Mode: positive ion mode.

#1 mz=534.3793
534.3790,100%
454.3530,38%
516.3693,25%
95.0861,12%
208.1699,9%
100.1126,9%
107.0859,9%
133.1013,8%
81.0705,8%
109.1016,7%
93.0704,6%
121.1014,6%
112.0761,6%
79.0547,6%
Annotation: Ion formula C31H52NO6+; adduct and structure open. It comes off at 628 s.
Assigned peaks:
  79.0547 C6H7+
  81.0705 C6H9+
  93.0704 C7H9+
  95.0861 C7H11+
  100.1126 C6H14N+
  107.0859 C8H11+
  109.1016 C8H13+
  112.0761 C6H10NO+
  208.1699 C13H22NO+
  454.3530 C26H48NO5+ (C5H4O lost)
  516.3693 C31H50NO5+ (H2O lost)
  534.3790 C31H52NO6+ (precursor)

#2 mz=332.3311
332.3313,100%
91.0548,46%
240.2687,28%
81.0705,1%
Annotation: Ion formula C23H42N+; adduct and structure open. Class: Benzene and substituted derivatives. It comes off at 626 s.
Assigned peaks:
  91.0548 C7H7+
  240.2687 C16H34N+ (C7H8 lost)
  332.3313 C23H42N+ (precursor)

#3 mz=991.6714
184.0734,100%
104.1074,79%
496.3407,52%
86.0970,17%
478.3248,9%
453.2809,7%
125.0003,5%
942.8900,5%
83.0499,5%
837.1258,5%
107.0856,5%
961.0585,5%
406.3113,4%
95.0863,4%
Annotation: Ion formula C48H101N2O14P2+; adduct and structure open. Class: Glycerophospholipids. It comes off at 616 s.
Assigned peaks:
  83.0499 C5H7O+
  86.0970 C5H12N+
  95.0863 C7H11+
  104.1074 C5H14NO+
  107.0856 C8H11+
  125.0003 C2H6O4P+
  184.0734 C5H15NO4P+
  406.3113 C28H40NO+
  496.3407 C24H51NO7P+

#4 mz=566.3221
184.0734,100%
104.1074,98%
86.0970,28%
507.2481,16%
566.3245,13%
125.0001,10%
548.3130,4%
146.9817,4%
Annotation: Ion formula C28H50NNaO7P+; adduct and structure open. Class: Glycerophospholipids. It comes off at 601 s.
Assigned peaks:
  86.0970 C5H12N+
  104.1074 C5H14NO+
  146.9817 C2H5NaO4P+
  507.2481 C25H41NaO7P+ (C3H9N lost)
  548.3130 C28H48NNaO6P+ (H2O lost)
  566.3245 C28H50NNaO7P+ (precursor)

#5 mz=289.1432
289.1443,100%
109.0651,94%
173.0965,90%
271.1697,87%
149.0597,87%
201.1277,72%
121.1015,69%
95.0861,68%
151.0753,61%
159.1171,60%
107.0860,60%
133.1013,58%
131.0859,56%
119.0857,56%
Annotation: Ion formula C17H21O4+; adduct and structure open. It comes off at 611 s.
Assigned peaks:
  95.0861 C7H11+
  107.0860 C8H11+
  109.0651 C7H9O+
  119.0857 C9H11+
  131.0859 C10H11+
  149.0597 C9H9O2+
  151.0753 C9H11O2+
  159.1171 C12H15+
  173.0965 C12H13O+
  201.1277 C14H17O+ (C3H4O3 lost)
  289.1443 C17H21O4+ (precursor)

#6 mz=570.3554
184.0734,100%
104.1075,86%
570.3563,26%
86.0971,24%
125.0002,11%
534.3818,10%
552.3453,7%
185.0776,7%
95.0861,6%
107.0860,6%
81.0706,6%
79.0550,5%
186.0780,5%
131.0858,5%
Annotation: Level 3: LPC 22:5 | C30H52NO7P | [M+H]+. It comes off at 609 s.
Assigned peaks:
  79.0550 C6H7+
  81.0706 C6H9+
  86.0971 C5H12N+
  95.0861 C7H11+
  104.1075 C5H14NO+
  107.0860 C8H11+
  125.0002 C2H6O4P+
  131.0858 C10H11+
  184.0734 C5H15NO4P+
  552.3453 C30H51NO6P+ (H2O lost)
  570.3563 C30H53NO7P+ (precursor)

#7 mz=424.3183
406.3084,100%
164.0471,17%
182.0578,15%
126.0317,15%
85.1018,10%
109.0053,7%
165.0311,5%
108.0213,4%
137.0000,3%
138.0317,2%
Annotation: Likely formula C21H46NO5P ([M+H]+, ion C21H47NO5P+). It comes off at 618 s.
Assigned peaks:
  85.1018 C6H13+
  109.0053 C2H6O3P+
  126.0317 C2H9NO3P+
  164.0471 C5H11NO3P+
  165.0311 C5H10O4P+
  182.0578 C5H13NO4P+
  406.3084 C21H45NO4P+ (H2O lost)
Possible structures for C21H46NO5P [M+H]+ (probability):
  CCCCCCCCCCCCCCCCOCC(O)COP(=O)(O)CCN (in silico) (0.17)
  none of these (0.83)

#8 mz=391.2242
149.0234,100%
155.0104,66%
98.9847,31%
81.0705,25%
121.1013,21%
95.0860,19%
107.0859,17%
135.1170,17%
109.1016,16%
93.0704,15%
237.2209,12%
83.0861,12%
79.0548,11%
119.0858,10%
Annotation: Ion formula C24H32NaO3+; adduct and structure open. This ion alone may not settle the call. It comes off at 618 s.
Assigned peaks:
  79.0548 C6H7+
  81.0705 C6H9+
  83.0861 C6H11+
  93.0704 C7H9+
  95.0860 C7H11+
  107.0859 C8H11+
  109.1016 C8H13+
  119.0858 C9H11+
  135.1170 C10H15+
  149.0234 C8H5O3+

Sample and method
Source given for the study: environmental samples
MS platform: Q Exactive
Study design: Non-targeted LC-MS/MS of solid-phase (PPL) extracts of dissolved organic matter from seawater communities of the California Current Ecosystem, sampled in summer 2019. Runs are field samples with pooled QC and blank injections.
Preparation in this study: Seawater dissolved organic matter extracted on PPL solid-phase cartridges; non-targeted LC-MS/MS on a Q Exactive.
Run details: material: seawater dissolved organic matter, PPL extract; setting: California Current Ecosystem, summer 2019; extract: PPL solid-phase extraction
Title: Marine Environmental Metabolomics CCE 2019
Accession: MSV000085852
